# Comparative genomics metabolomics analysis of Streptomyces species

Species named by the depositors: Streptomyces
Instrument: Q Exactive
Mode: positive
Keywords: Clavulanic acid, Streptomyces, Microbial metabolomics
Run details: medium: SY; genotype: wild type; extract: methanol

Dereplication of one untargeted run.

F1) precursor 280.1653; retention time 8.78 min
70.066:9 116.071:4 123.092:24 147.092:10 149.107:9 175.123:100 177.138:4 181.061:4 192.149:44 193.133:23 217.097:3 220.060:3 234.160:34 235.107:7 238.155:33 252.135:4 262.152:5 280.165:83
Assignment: Likely formula C14H21N3O3 ([M+H]+, ion C14H22N3O3+). Class: Carboxylic acids and derivatives. Confidence 0.83.
Assigned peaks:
- m/z 280.165 C14H22N3O3+ precursor
- m/z 252.135 C12H18N3O3+ (loss of C2H4)
- m/z 238.155 C12H20N3O2+ (loss of C2H2O)
- m/z 235.107 C12H15N2O3+ (loss of C2H7N)
- m/z 234.160 C13H20N3O+ (loss of CH2O2)
- m/z 193.133 C11H17N2O+ (loss of C3H5NO2)
- m/z 192.149 C11H18N3+ (loss of C3H4O3)
- m/z 175.123 C11H15N2+
- m/z 149.107 C9H13N2+
- m/z 147.092 C9H11N2+
- m/z 123.092 C7H11N2+
- m/z 116.071 C5H10NO2+
- m/z 70.066 C4H8N+

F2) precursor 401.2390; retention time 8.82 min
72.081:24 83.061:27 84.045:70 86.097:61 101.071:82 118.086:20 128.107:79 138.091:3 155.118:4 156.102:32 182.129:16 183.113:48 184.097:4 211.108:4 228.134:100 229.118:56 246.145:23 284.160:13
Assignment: The ion is C18H33N4O6+. Class: Carboxylic acids and derivatives. Confidence 1.00.
Assigned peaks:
- m/z 284.160 C13H22N3O4+
- m/z 246.145 C10H20N3O4+
- m/z 229.118 C10H17N2O4+
- m/z 228.134 C10H18N3O3+
- m/z 211.108 C10H15N2O3+
- m/z 183.113 C9H15N2O2+
- m/z 182.129 C9H16N3O+
- m/z 156.102 C8H14NO2+
- m/z 128.107 C7H14NO+
- m/z 118.086 C5H12NO2+
- m/z 101.071 C4H9N2O+
- m/z 86.097 C5H12N+
- m/z 84.045 C4H6NO+
- m/z 83.061 C4H7N2+
- m/z 72.081 C4H10N+

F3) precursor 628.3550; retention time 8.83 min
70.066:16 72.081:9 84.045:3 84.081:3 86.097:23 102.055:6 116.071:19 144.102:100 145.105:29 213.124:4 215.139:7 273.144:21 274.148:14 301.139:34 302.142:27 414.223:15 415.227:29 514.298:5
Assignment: Likely formula C29H49N5O10 ([M+H]+, ion C29H50N5O10+). Class: Carboxylic acids and derivatives. Confidence 0.98.
Assigned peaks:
- m/z 414.223 C19H32N3O7+
- m/z 302.142 C20H18N2O+•
- m/z 301.139 C13H21N2O6+
- m/z 274.148 C19H18N2+•
- m/z 273.144 C12H21N2O5+
- m/z 215.139 C10H19N2O3+
- m/z 213.124 C10H17N2O3+
- m/z 144.102 C7H14NO2+
- m/z 116.071 C5H10NO2+
- m/z 102.055 C4H8NO2+
- m/z 86.097 C5H12N+
- m/z 72.081 C4H10N+
- m/z 70.066 C4H8N+

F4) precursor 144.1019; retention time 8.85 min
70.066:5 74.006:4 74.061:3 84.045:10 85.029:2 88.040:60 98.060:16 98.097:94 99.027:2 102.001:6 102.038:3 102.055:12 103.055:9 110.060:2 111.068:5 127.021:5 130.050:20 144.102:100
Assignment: The ion is C7H14NO2+. Class: Carboxylic acids and derivatives. Confidence 1.00. Possibly an in-source product of F3.
Assigned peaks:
- m/z 144.102 C7H14NO2+ precursor
- m/z 102.055 C4H8NO2+ (loss of C3H6)
- m/z 98.097 C6H12N+ (loss of CH2O2)
- m/z 98.060 C5H8NO+ (loss of C2H6O)
- m/z 88.040 C3H6NO2+ (loss of C4H8)
- m/z 84.045 C4H6NO+ (loss of C3H8O)
- m/z 70.066 C4H8N+ (loss of C3H6O2)

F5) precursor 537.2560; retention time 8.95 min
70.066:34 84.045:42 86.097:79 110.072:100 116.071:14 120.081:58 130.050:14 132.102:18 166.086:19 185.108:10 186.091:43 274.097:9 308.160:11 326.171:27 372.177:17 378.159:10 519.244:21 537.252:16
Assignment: Likely formula C25H36N4O9 ([M+H]+, ion C25H37N4O9+). Class: Carboxylic acids and derivatives. Confidence 0.98.
Assigned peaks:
- m/z 537.252 C25H37N4O9+ precursor
- m/z 378.159 C22H22N2O4+•
- m/z 372.177 C16H26N3O7+
- m/z 326.171 C15H24N3O5+
- m/z 308.160 C15H22N3O4+
- m/z 274.097 C17H12N3O+
- m/z 186.091 C12H12NO+
- m/z 185.108 C12H13N2+
- m/z 166.086 C9H12NO2+
- m/z 132.102 C6H14NO2+
- m/z 130.050 C5H8NO3+
- m/z 120.081 C8H10N+
- m/z 116.071 C5H10NO2+
- m/z 110.072 C5H8N3+
- m/z 86.097 C5H12N+
- m/z 84.045 C4H6NO+
- m/z 70.066 C4H8N+

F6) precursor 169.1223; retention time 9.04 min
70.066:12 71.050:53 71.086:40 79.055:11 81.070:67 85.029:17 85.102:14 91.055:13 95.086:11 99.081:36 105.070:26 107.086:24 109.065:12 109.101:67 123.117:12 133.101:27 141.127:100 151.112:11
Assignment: Formula only (level 4): ion C10H17O2+; adduct uncertain.
Assigned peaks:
- m/z 151.112 C10H15O+ (loss of H2O)
- m/z 141.127 C9H17O+ (loss of CO)
- m/z 133.101 C10H13+ (loss of 2 H2O)
- m/z 123.117 C9H15+ (loss of CH2O2)
- m/z 109.101 C8H13+ (loss of C2H4O2)
- m/z 109.065 C7H9O+ (loss of C3H8O)
- m/z 107.086 C8H11+ (loss of C2H6O2)
- m/z 105.070 C8H9+ (loss of C2H8O2)
- m/z 99.081 C6H11O+ (loss of C4H6O)
- m/z 95.086 C7H11+ (loss of C3H6O2)
- m/z 91.055 C7H7+ (loss of C3H10O2)
- m/z 85.102 C6H13+ (loss of C4H4O2)
- m/z 85.029 C4H5O2+ (loss of C6H12)
- m/z 81.070 C6H9+ (loss of C4H8O2)
- m/z 79.055 C6H7+ (loss of C4H10O2)
- m/z 71.086 C5H11+ (loss of C5H6O2)
- m/z 71.050 C4H7O+ (loss of C6H10O)

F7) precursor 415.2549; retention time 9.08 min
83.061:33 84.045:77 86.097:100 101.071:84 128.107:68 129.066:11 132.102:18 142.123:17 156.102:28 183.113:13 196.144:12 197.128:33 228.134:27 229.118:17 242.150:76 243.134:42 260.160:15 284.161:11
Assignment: Likely formula C19H34N4O6 ([M+H]+, ion C19H35N4O6+). Confidence 1.00.
Assigned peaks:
- m/z 284.161 C13H22N3O4+
- m/z 260.160 C11H22N3O4+
- m/z 243.134 C11H19N2O4+
- m/z 242.150 C11H20N3O3+
- m/z 229.118 C10H17N2O4+
- m/z 228.134 C10H18N3O3+
- m/z 197.128 C10H17N2O2+
- m/z 196.144 C10H18N3O+
- m/z 183.113 C9H15N2O2+
- m/z 156.102 C8H14NO2+
- m/z 142.123 C8H16NO+
- m/z 132.102 C6H14NO2+
- m/z 129.066 C5H9N2O2+
- m/z 128.107 C7H14NO+
- m/z 101.071 C4H9N2O+
- m/z 86.097 C5H12N+
- m/z 84.045 C4H6NO+
- m/z 83.061 C4H7N2+

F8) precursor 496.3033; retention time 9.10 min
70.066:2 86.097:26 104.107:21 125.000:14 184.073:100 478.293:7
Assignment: Lipid PC 15:0 (C23H46NO8P, [M+H]+); chains and positions are not fixed. Confidence 0.95.
Assigned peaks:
- m/z 478.293 C23H45NO7P+ (loss of H2O)
- m/z 184.073 C5H15NO4P+
- m/z 125.000 C2H6O4P+
- m/z 104.107 C5H14NO+
- m/z 86.097 C5H12N+

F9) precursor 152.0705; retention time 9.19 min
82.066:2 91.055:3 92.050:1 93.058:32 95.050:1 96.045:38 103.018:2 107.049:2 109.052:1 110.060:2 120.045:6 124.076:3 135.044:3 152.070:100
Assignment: The ion is C8H10NO2+. Class: Benzene and substituted derivatives. Confidence 1.00.
Assigned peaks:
- m/z 152.070 C8H10NO2+ precursor
- m/z 135.044 C8H7O2+ (loss of NH3)
- m/z 124.076 C7H10NO+ (loss of CO)
- m/z 120.045 C7H6NO+ (loss of CH4O)
- m/z 110.060 C6H8NO+ (loss of C2H2O)
- m/z 107.049 C7H7O+ (loss of CH3NO)
- m/z 96.045 C5H6NO+ (loss of C3H4O)
- m/z 93.058 C6H7N+•
- m/z 91.055 C7H7+ (loss of CH3NO2)
- m/z 82.066 C5H8N+ (loss of C3H2O2)

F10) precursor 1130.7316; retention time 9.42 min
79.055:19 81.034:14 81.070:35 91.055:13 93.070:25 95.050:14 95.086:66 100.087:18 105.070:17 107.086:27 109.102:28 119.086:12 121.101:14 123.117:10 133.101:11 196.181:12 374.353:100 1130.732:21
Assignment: Likely formula C58H103N3O18 ([M+H]+, ion C58H104N3O18+). Class: Macrolides and analogues. Confidence 0.96.
Assigned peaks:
- m/z 1130.732 C58H104N3O18+ precursor
- m/z 374.353 C24H44N3+
- m/z 196.181 C11H22N3+
- m/z 133.101 C10H13+
- m/z 123.117 C9H15+
- m/z 121.101 C9H13+
- m/z 119.086 C9H11+
- m/z 109.102 C8H13+
- m/z 107.086 C8H11+
- m/z 105.070 C8H9+
- m/z 100.087 C4H10N3+
- m/z 95.086 C7H11+
- m/z 95.050 C6H7O+
- m/z 93.070 C7H9+
- m/z 91.055 C7H7+
- m/z 81.070 C6H9+
- m/z 81.034 C5H5O+
- m/z 79.055 C6H7+

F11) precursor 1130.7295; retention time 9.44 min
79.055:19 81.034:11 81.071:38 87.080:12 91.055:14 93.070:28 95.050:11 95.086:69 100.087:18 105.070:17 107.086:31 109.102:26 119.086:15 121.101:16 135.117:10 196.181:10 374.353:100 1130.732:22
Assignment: Likely formula C58H103N3O18 ([M+H]+, ion C58H104N3O18+). Class: Macrolides and analogues. Confidence 0.96.
Assigned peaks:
- m/z 1130.732 C58H104N3O18+ precursor
- m/z 374.353 C24H44N3+
- m/z 196.181 C11H22N3+
- m/z 135.117 C10H15+
- m/z 121.101 C9H13+
- m/z 119.086 C9H11+
- m/z 109.102 C8H13+
- m/z 107.086 C8H11+
- m/z 105.070 C8H9+
- m/z 100.087 C4H10N3+
- m/z 95.086 C7H11+
- m/z 95.050 C6H7O+
- m/z 93.070 C7H9+
- m/z 91.055 C7H7+
- m/z 87.080 C5H11O+
- m/z 81.071 C6H9+
- m/z 81.034 C5H5O+
- m/z 79.055 C6H7+

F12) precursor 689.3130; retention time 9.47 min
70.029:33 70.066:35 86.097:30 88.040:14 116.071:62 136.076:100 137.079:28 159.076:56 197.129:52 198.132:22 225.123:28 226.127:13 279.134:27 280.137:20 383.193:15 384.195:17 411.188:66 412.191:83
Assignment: Likely formula C32H44N6O11 ([M+H]+, ion C32H45N6O11+). Confidence 0.96.
Assigned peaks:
- m/z 279.134 C14H19N2O4+
- m/z 225.123 C11H17N2O3+
- m/z 197.129 C10H17N2O2+
- m/z 159.076 C6H11N2O3+
- m/z 136.076 C8H10NO+
- m/z 116.071 C5H10NO2+
- m/z 88.040 C3H6NO2+
- m/z 86.097 C5H12N+
- m/z 70.066 C4H8N+
- m/z 70.029 C3H4NO+

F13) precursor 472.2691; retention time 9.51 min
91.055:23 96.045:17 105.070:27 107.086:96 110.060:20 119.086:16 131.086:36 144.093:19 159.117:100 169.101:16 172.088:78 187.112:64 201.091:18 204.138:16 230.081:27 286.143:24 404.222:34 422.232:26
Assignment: The ion is C27H38NO6+. Confidence 0.97.
Assigned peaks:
- m/z 422.232 C26H32NO4+ (loss of CH6O2)
- m/z 404.222 C26H30NO3+ (loss of CH8O3)
- m/z 286.143 C17H20NO3+
- m/z 230.081 C13H12NO3+
- m/z 204.138 C13H18NO+
- m/z 201.091 C13H13O2+
- m/z 187.112 C13H15O+
- m/z 172.088 C12H12O+•
- m/z 169.101 C13H13+
- m/z 159.117 C12H15+
- m/z 144.093 C11H12+•
- m/z 131.086 C10H11+
- m/z 119.086 C9H11+
- m/z 110.060 C6H8NO+
- m/z 107.086 C8H11+
- m/z 105.070 C8H9+
- m/z 96.045 C5H6NO+
- m/z 91.055 C7H7+

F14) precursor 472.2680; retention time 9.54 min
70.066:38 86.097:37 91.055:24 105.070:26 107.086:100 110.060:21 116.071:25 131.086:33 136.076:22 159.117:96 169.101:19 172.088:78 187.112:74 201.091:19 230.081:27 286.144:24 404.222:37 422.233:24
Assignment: The ion is C27H38NO6+. Confidence 0.97.
Assigned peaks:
- m/z 422.233 C26H32NO4+ (loss of CH6O2)
- m/z 404.222 C26H30NO3+ (loss of CH8O3)
- m/z 286.144 C17H20NO3+
- m/z 230.081 C13H12NO3+
- m/z 201.091 C13H13O2+
- m/z 187.112 C13H15O+
- m/z 172.088 C12H12O+•
- m/z 169.101 C13H13+
- m/z 159.117 C12H15+
- m/z 136.076 C8H10NO+
- m/z 131.086 C10H11+
- m/z 116.071 C5H10NO2+
- m/z 110.060 C6H8NO+
- m/z 107.086 C8H11+
- m/z 105.070 C8H9+
- m/z 91.055 C7H7+
- m/z 86.097 C5H12N+
- m/z 70.066 C4H8N+

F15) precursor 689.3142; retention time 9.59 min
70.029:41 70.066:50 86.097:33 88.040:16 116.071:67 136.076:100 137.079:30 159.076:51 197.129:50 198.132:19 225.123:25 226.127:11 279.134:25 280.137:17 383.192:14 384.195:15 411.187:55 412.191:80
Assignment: Likely formula C32H44N6O11 ([M+H]+, ion C32H45N6O11+). Class: Polypeptides. Confidence 0.96.
Assigned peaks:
- m/z 384.195 C24H24N4O+•
- m/z 279.134 C14H19N2O4+
- m/z 225.123 C11H17N2O3+
- m/z 197.129 C10H17N2O2+
- m/z 159.076 C6H11N2O3+
- m/z 136.076 C8H10NO+
- m/z 116.071 C5H10NO2+
- m/z 88.040 C3H6NO2+
- m/z 86.097 C5H12N+
- m/z 70.066 C4H8N+
- m/z 70.029 C3H4NO+

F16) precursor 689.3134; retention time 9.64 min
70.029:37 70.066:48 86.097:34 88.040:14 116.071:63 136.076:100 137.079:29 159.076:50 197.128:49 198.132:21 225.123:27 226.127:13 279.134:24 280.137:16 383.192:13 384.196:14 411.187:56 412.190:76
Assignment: Likely formula C32H44N6O11 ([M+H]+, ion C32H45N6O11+). Class: Polypeptides. Confidence 0.96.
Assigned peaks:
- m/z 384.196 C26H26NO2+
- m/z 383.192 C16H31O10+
- m/z 279.134 C14H19N2O4+
- m/z 225.123 C11H17N2O3+
- m/z 197.128 C10H17N2O2+
- m/z 159.076 C6H11N2O3+
- m/z 136.076 C8H10NO+
- m/z 116.071 C5H10NO2+
- m/z 88.040 C3H6NO2+
- m/z 86.097 C5H12N+
- m/z 70.066 C4H8N+
- m/z 70.029 C3H4NO+

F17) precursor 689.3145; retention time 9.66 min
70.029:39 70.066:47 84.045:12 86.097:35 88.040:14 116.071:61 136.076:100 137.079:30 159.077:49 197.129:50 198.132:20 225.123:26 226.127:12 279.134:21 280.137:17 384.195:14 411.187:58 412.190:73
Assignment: Likely formula C32H44N6O11 ([M+H]+, ion C32H45N6O11+). Class: Polypeptides. Confidence 0.96.
Assigned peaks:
- m/z 279.134 C14H19N2O4+
- m/z 225.123 C11H17N2O3+
- m/z 197.129 C10H17N2O2+
- m/z 159.077 C6H11N2O3+
- m/z 136.076 C8H10NO+
- m/z 116.071 C5H10NO2+
- m/z 88.040 C3H6NO2+
- m/z 86.097 C5H12N+
- m/z 84.045 C4H6NO+
- m/z 70.066 C4H8N+
- m/z 70.029 C3H4NO+

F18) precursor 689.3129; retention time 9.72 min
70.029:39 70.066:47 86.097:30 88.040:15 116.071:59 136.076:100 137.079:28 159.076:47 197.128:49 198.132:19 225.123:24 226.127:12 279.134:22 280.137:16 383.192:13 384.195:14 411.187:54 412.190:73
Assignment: Likely formula C32H44N6O11 ([M+H]+, ion C32H45N6O11+). Class: Polypeptides. Confidence 0.96.
Assigned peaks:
- m/z 383.192 C16H31O10+
- m/z 279.134 C14H19N2O4+
- m/z 225.123 C11H17N2O3+
- m/z 197.128 C10H17N2O2+
- m/z 159.076 C6H11N2O3+
- m/z 136.076 C8H10NO+
- m/z 116.071 C5H10NO2+
- m/z 88.040 C3H6NO2+
- m/z 86.097 C5H12N+
- m/z 70.066 C4H8N+
- m/z 70.029 C3H4NO+

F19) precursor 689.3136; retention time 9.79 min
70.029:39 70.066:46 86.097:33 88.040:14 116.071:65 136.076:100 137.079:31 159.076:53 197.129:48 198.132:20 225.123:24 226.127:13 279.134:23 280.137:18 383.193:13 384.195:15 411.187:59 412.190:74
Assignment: Likely formula C32H44N6O11 ([M+H]+, ion C32H45N6O11+). Class: Polypeptides. Confidence 0.96.
Assigned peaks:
- m/z 279.134 C14H19N2O4+
- m/z 225.123 C11H17N2O3+
- m/z 197.129 C10H17N2O2+
- m/z 159.076 C6H11N2O3+
- m/z 136.076 C8H10NO+
- m/z 116.071 C5H10NO2+
- m/z 88.040 C3H6NO2+
- m/z 86.097 C5H12N+
- m/z 70.066 C4H8N+
- m/z 70.029 C3H4NO+

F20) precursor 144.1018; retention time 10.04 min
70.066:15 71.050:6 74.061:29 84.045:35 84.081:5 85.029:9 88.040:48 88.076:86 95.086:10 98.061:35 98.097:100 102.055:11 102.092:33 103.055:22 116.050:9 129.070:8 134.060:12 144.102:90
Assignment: The ion is C7H14NO2+. Class: Carboxylic acids and derivatives. Confidence 1.00.
Assigned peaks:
- m/z 144.102 C7H14NO2+ precursor
- m/z 102.092 C5H12NO+ (loss of C2H2O)
- m/z 102.055 C4H8NO2+ (loss of C3H6)
- m/z 98.097 C6H12N+ (loss of CH2O2)
- m/z 98.061 C5H8NO+ (loss of C2H6O)
- m/z 88.076 C4H10NO+ (loss of C3H4O)
- m/z 88.040 C3H6NO2+ (loss of C4H8)
- m/z 85.029 C4H5O2+ (loss of C3H9N)
- m/z 84.081 C5H10N+ (loss of C2H4O2)
- m/z 84.045 C4H6NO+ (loss of C3H8O)
- m/z 74.061 C3H8NO+ (loss of C4H6O)
- m/z 71.050 C4H7O+ (loss of C3H7NO)
- m/z 70.066 C4H8N+ (loss of C3H6O2)
